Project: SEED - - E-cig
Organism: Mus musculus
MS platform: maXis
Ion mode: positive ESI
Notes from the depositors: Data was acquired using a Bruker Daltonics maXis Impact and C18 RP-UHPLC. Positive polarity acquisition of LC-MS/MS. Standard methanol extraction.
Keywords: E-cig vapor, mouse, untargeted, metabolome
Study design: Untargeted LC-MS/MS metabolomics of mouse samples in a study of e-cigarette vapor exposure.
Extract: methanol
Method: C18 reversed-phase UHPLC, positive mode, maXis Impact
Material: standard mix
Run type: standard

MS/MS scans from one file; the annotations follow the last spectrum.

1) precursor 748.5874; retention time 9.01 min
184.073:100 185.076:6 195.002:15 575.504:11 577.518:17[C37H69O4+] 578.522:5 748.585:10[precursor]
2) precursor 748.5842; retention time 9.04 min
184.073:100[C5H15NO4P+] 185.077:8 195.003:11 575.505:10 576.506:4 577.519:15 578.522:6 748.585:8
3) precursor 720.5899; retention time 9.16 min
184.073:100 185.078:7 239.237:6[C16H31O+] 551.505:24 720.587:7
4) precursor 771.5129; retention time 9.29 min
146.982:14 184.071:23 195.002:100[C3H9NaO6P+] 433.234:5 478.329:8 575.508:8 577.518:13 578.530:7 587.496:4 599.502:7 601.511:5 603.536:4[C39H71O4+] 711.501:4 769.486:6 771.520:24[precursor]
5) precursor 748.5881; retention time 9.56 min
184.073:100 185.077:4 195.003:22[C5H8O6P+] 551.509:6 575.506:9 577.524:18 578.523:8 745.498:5 748.583:11[precursor]
6) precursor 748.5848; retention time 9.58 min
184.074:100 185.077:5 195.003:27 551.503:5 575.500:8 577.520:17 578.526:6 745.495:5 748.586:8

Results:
1 (748.5874): phosphatidylcholine; PC 33:0; C41H82NO8P; [M+H]+.
2 (748.5842): phosphatidylcholine; PC 33:0; C41H82NO8P; [M+H]+.
3 (720.5899): [M+H]+ of PC O-32:0, C40H82NO7P (rule-based lipid annotation).
4 (771.5129): Likely formula C40H77O10P ([M+Na]+, ion C40H77NaO10P+). Likely class: Glycerophospholipids. Confidence 0.93.
5 (748.5881): Fragments are those of a phosphatidylcholine. Mass fits PC 33:0, C41H82NO8P, as [M+H]+.
6 (748.5848): [M+H]+ of PC 33:0, C41H82NO8P (rule-based lipid annotation).
